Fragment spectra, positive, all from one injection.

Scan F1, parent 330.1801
141.1020 / 0.09 [C7H13N2O+], 144.0805 / 1.00 [C10H10N+], 145.0840 / 0.06, 156.0805 / 0.10 [C11H10N+], 170.0597 / 0.08 [C11H8NO+], 171.0914 / 0.17 [C11H11N2+], 173.1071 / 0.04 [C11H13N2+], 182.0599 / 0.09 [C12H8NO+], 313.1546 / 0.12 [C18H21N2O3+]
Annotation?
Ion C18H24N3O3+, likely [M+H]+ of C18H23N3O3; structure open. Class: Carboxylic acids and derivatives. Confidence 0.99. Retention time: 211 s.
Possible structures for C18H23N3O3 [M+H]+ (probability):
  CC(C)CC(NC(=O)C1Cc2c([nH]c3ccccc23)CN1)C(=O)O (in silico) (0.10)
  CCC(C)C(NC(=O)C1Cc2c([nH]c3ccccc23)CN1)C(=O)O (in silico) (0.03)
  something else (0.87)

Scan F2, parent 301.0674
230.0652 / 0.05, 257.0779 / 1.00 [C13H14NaO4+], 258.0811 / 0.09, 265.0463 / 0.05, 283.0571 / 0.52 [C14H12NaO5+], 284.0600 / 0.05, 301.0674 / 0.79 [C14H14NaO6+ (precursor)]
Best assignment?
Ion C14H14NaO6+, likely [M+Na]+ of C14H14O6; structure open. Confidence 0.97. Retention time: 210 s.
Possible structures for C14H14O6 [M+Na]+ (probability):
  Alternarienonic acid, COc1cc(O)c(C(=O)O)c(C2=C(C)CC(O)C2=O)c1 (0.12)
  COc1cc(O)c2c(c1)C(C(=O)O)=C(C)CC(O)C2=O (0.03)
  something else (0.85)

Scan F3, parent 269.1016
59.0493 / 1.00 [C3H7O+], 69.0334 / 0.09 [C4H5O+], 153.0543 / 0.21 [C8H9O3+], 185.0805 / 0.07 [C9H13O4+], 198.0757 / 0.05, 216.0863 / 0.13, 237.0753 / 0.12 [C12H13O5+], 269.1015 / 0.10 [C13H17O6+ (precursor)]
Which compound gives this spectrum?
Ion C13H17O6+, likely [M+H]+ of C13H16O6; structure open. Confidence 0.90. Retention time: 208 s.

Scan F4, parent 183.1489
57.0701 / 0.18 [C4H9+], 72.0807 / 1.00 [C4H10N+], 83.0490 / 0.04 [C5H7O+], 100.0755 / 0.45 [C5H10NO+], 156.1380 / 0.15 [C9H18NO+]
Identity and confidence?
Ion formula C10H19N2O+; adduct and structure open. Confidence 1.00. Retention time: 212 s.

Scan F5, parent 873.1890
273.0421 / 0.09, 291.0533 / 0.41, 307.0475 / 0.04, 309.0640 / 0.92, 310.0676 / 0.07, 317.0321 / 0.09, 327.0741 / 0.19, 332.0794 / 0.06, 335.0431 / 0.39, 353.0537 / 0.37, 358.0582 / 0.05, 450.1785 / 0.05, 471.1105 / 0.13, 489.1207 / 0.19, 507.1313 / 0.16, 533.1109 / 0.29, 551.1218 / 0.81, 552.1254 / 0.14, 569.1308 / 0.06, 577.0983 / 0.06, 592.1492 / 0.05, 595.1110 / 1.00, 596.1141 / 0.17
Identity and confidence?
Unknown. Retention time: 212 s.

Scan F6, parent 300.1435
69.0334 / 0.12 [C4H5O+], 184.0600 / 0.19 [C8H10NO4+], 230.0653 / 1.00 [C9H12NO6+], 231.0686 / 0.05, 282.1329 / 0.46 [C14H20NO5+]
Best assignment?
Ion C14H22NO6+, likely [M+H]+ of C14H21NO6; structure open. Confidence 0.87. Retention time: 214 s.

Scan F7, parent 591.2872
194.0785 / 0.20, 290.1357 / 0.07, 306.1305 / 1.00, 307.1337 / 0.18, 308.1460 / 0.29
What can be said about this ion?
Unknown. Retention time: 215 s.

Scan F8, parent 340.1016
191.0699 / 0.05 [C11H11O3+], 213.0539 / 0.06 [C13H9O3+], 217.0854 / 0.05 [C13H13O3+], 219.0647 / 0.42 [C12H11O4+], 243.0647 / 0.18 [C14H11O4+], 245.0440 / 0.08 [C13H9O5+], 261.0752 / 1.00 [C14H13O5+], 262.0786 / 0.08, 263.0545 / 0.32 [C13H11O6+], 269.0439 / 0.16 [C15H9O5+], 287.0542 / 0.06 [C15H11O6+], 305.0648 / 0.61 [C15H13O7+], 306.0682 / 0.06, 323.0752 / 0.11 [C15H15O8+]
Which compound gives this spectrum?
Ion formula C15H18NO8+; adduct and structure open. Confidence 1.00. Retention time: 213 s.

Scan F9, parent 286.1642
59.0493 / 0.25 [C3H7O+], 69.0334 / 0.07 [C4H5O+], 153.0542 / 0.06 [C8H9O3+], 180.0650 / 0.04, 198.0756 / 0.36 [C9H12NO4+], 216.0862 / 1.00 [C9H14NO5+], 217.0896 / 0.06, 237.0752 / 0.07, 268.1537 / 0.51 [C14H22NO4+], 269.1014 / 0.17, 269.1568 / 0.05, 286.1641 / 0.05 [C14H24NO5+ (precursor)]
What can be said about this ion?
Ion C14H24NO5+, likely [M+H]+ of C14H23NO5; structure open. Confidence 0.98. Retention time: 208 s.

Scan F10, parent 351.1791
95.0489 / 0.28 [C6H7O+], 99.0439 / 0.16 [C5H7O2+], 101.0595 / 0.12 [C5H9O2+], 109.0646 / 0.12 [C7H9O+], 119.0853 / 0.12 [C9H11+], 123.0438 / 1.00 [C7H7O2+], 127.0751 / 0.13 [C7H11O2+], 133.1009 / 0.09 [C10H13+], 137.0594 / 0.10 [C8H9O2+], 145.0645 / 0.10 [C10H9O+], 147.0801 / 0.21 [C10H11O+], 155.0699 / 0.20 [C8H11O3+], 159.0800 / 0.14 [C11H11O+], 161.0957 / 0.53 [C11H13O+], 173.0956 / 0.30 [C12H13O+], 177.0905 / 0.17 [C11H13O2+], 179.1062 / 0.94 [C11H15O2+], 191.1061 / 0.10 [C12H15O2+], 213.0911 / 0.10, 213.1267 / 0.18 [C15H17O+], 223.1112 / 0.14 [C16H15O+], 227.1423 / 0.13 [C16H19O+], 237.1269 / 0.31 [C17H17O+], 241.1218 / 0.27 [C16H17O2+], 255.1373 / 0.83 [C17H19O2+], 256.1407 / 0.09, 265.1217 / 0.22 [C18H17O2+], 273.1480 / 0.28 [C17H21O3+], 283.1322 / 0.61 [C18H19O3+], 287.1636 / 0.13 [C18H23O3+], 301.1426 / 0.82 [C18H21O4+], 302.1459 / 0.09, 309.1495 / 0.10, 315.1584 / 0.35 [C19H23O4+], 333.1693 / 0.42 [C19H25O5+], 351.1794 / 0.80 [C19H27O6+ (precursor)]
What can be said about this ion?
Ion C19H27O6+, likely [M+H]+ of C19H26O6; structure open. Confidence 0.86. Retention time: 208 s.

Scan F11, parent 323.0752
191.0699 / 0.18 [C11H11O3+], 213.0541 / 0.17 [C13H9O3+], 215.0698 / 0.07 [C13H11O3+], 217.0854 / 0.09 [C13H13O3+], 219.0646 / 0.95 [C12H11O4+], 220.0679 / 0.05, 233.0804 / 0.04 [C13H13O4+], 235.0595 / 0.05 [C12H11O5+], 243.0647 / 0.33 [C14H11O4+], 245.0439 / 0.17 [C13H9O5+], 259.0596 / 0.05 [C14H11O5+], 261.0752 / 1.00 [C14H13O5+], 262.0785 / 0.08, 263.0544 / 0.41 [C13H11O6+], 269.0438 / 0.23 [C15H9O5+], 287.0543 / 0.07 [C15H11O6+], 305.0647 / 0.25 [C15H13O7+]
Which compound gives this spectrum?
Ion formula C15H15O8+; adduct and structure open. Confidence 1.00. Retention time: 213 s.

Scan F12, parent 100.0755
55.0544 / 0.20 [C4H7+], 57.0701 / 0.20 [C4H9+], 58.0289 / 0.02 [C2H4NO+], 69.0334 / 0.02 [C4H5O+], 72.0807 / 0.02 [C4H10N+], 82.0649 / 0.01 [C5H8N+], 83.0490 / 0.21 [C5H7O+], 100.0754 / 1.00 [C5H10NO+ (precursor)]
Identity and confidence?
Ion formula C5H10NO+; adduct and structure open. Confidence 1.00. Retention time: 211 s.

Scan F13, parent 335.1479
69.0334 / 0.11 [C4H5O+], 87.0439 / 0.51 [C4H7O2+], 99.0438 / 0.25 [C5H7O2+], 115.0389 / 0.18 [C5H7O3+], 123.0439 / 0.10 [C7H7O2+], 131.0854 / 0.12 [C10H11+], 133.1010 / 0.15 [C10H13+], 143.0853 / 0.10 [C11H11+], 157.1008 / 0.38 [C12H13+], 159.0800 / 0.18 [C11H11O+], 161.0957 / 0.15 [C11H13O+], 175.1114 / 0.16 [C12H15O+], 177.0906 / 0.29 [C11H13O2+], 183.1164 / 0.10 [C14H15+], 185.0960 / 0.12 [C13H13O+], 197.0958 / 0.12 [C14H13O+], 203.1064 / 0.14 [C13H15O2+], 211.1113 / 0.55 [C15H15O+], 225.1269 / 0.24 [C16H17O+], 227.1061 / 0.16 [C15H15O2+], 229.0856 / 0.19 [C14H13O3+], 229.1214 / 0.12 [C15H17O2+], 235.1119 / 0.11 [C17H15O+], 239.1066 / 0.90 [C16H15O2+], 240.1098 / 0.11, 253.1217 / 0.64 [C17H17O2+], 257.1165 / 0.38 [C16H17O3+], 271.1324 / 1.00 [C17H19O3+], 272.1361 / 0.10, 275.1272 / 0.09 [C16H19O4+], 281.1165 / 0.49 [C18H17O3+], 289.1426 / 0.21 [C17H21O4+], 299.1271 / 0.86 [C18H19O4+], 317.1375 / 1.00 [C18H21O5+], 318.1388 / 0.11, 335.1471 / 0.62 [C18H23O6+ (precursor)]
What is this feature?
Ion formula C18H23O6+; adduct and structure open. Confidence 0.99. Retention time: 213 s.

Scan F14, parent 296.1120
69.0335 / 0.05 [C4H5O+], 175.0751 / 0.04 [C11H11O2+], 186.0759 / 0.04 [C8H12NO4+], 189.0907 / 0.07 [C12H13O2+], 215.0698 / 0.06 [C13H11O3+], 217.0854 / 0.75 [C13H13O3+], 218.0891 / 0.07, 230.0655 / 0.12 [C9H12NO6+], 233.0804 / 0.13 [C13H13O4+], 235.0958 / 0.16 [C13H15O4+], 243.0646 / 0.19 [C14H11O4+], 250.1068 / 0.06 [C13H16NO4+], 261.0752 / 1.00 [C14H13O5+], 262.0786 / 0.10, 263.0753 / 0.05, 291.0535 / 0.06, 296.1125 / 0.05 [C14H18NO6+ (precursor)]
Annotation?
Ion formula C14H18NO6+; adduct and structure open. Confidence 1.00. Retention time: 210 s.

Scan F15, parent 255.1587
57.0700 / 0.10 [C4H9+], 69.0335 / 0.09 [C4H5O+], 69.0698 / 0.09 [C5H9+], 81.0697 / 0.14 [C6H9+], 84.0805 / 0.15, 93.0699 / 0.14 [C7H9+], 95.0853 / 0.13 [C7H11+], 97.0647 / 0.11 [C6H9O+], 99.0438 / 0.13 [C5H7O2+], 107.0854 / 0.12 [C8H11+], 119.0852 / 0.10 [C9H11+], 125.0959 / 0.12 [C8H13O+], 128.0705 / 0.11, 131.0853 / 0.11 [C10H11+], 135.0802 / 0.24 [C9H11O+], 135.1163 / 0.10 [C10H15+], 139.0750 / 0.11 [C8H11O2+], 145.1008 / 0.10 [C11H13+], 153.0906 / 0.16 [C9H13O2+], 159.1169 / 0.08 [C12H15+], 163.0740 / 0.16, 165.0910 / 0.09 [C10H13O2+], 170.0807 / 0.18, 173.0959 / 0.09 [C12H13O+], 173.1321 / 0.22 [C13H17+], 177.0905 / 0.13 [C11H13O2+], 191.1063 / 0.08 [C12H15O2+], 191.1427 / 0.28 [C13H19O+], 201.1268 / 0.12 [C14H17O+], 219.1013 / 0.10, 219.1374 / 0.98 [C14H19O2+], 220.1411 / 0.08, 237.1122 / 0.11, 237.1479 / 1.00 [C14H21O3+], 238.1500 / 0.08, 255.1555 / 0.13
Best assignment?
Precursor ion composition C14H23O4+; no structure assigned. Retention time: 206 s.

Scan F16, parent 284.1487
69.0334 / 0.06 [C4H5O+], 112.0391 / 0.05 [C5H6NO2+], 172.0964 / 0.45 [C8H14NO3+], 180.0650 / 0.04 [C9H10NO3+], 196.0601 / 0.07 [C9H10NO4+], 196.0965 / 0.14 [C10H14NO3+], 198.0756 / 0.37 [C9H12NO4+], 214.0727 / 0.21, 214.1068 / 0.94 [C10H16NO4+], 215.1103 / 0.06, 216.0861 / 1.00 [C9H14NO5+], 217.0895 / 0.05, 266.1380 / 0.15 [C14H20NO4+], 284.1486 / 0.72 [C14H22NO5+ (precursor)]
Best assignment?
Ion C14H22NO5+, likely [M+H]+ of C14H21NO5; structure open. Confidence 0.87. Retention time: 214 s.

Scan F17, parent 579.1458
257.0779 / 0.43 [C13H14NaO4+], 283.0571 / 0.15 [C14H12NaO5+], 301.0674 / 1.00 [C14H14NaO6+], 302.0710 / 0.07
Annotation?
Ion formula C28H28NaO12+; adduct and structure open. Confidence 0.97. Retention time: 210 s.

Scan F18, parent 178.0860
58.0653 / 0.19 [C3H8N+], 69.0334 / 0.06 [C4H5O+], 80.0493 / 0.04 [C5H6N+], 91.0540 / 0.09 [C7H7+], 105.0697 / 0.06 [C8H9+], 106.0649 / 0.24 [C7H8N+], 108.0441 / 0.05 [C6H6NO+], 119.0489 / 0.41 [C8H7O+], 119.0854 / 0.06 [C9H11+], 122.0962 / 0.14 [C8H12N+], 132.0805 / 0.08 [C9H10N+], 133.0645 / 0.09 [C9H9O+], 133.1008 / 0.06, 136.0756 / 0.04 [C8H10NO+], 150.0910 / 1.00 [C9H12NO+], 151.0752 / 0.07 [C9H11O2+], 151.0945 / 0.06, 160.0390 / 0.06, 160.0752 / 0.12 [C10H10NO+], 161.0593 / 0.21 [C10H9O2+], 178.0858 / 0.89 [C10H12NO2+ (precursor)]
Which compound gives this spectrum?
Ion formula C10H12NO2+; adduct and structure open. Confidence 1.00. Retention time: 212 s.

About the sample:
Organism or sample type: Alternaria
Acquired on: Q Exactive
Study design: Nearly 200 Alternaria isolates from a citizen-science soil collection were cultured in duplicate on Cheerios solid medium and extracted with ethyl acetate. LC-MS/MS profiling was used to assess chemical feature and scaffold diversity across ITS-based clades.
Extract: ethyl acetate
Time: 3 weeks
Method: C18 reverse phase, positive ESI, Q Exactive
Material: fungal culture extract
Title: Chemical and Genetic Fungal Diversity
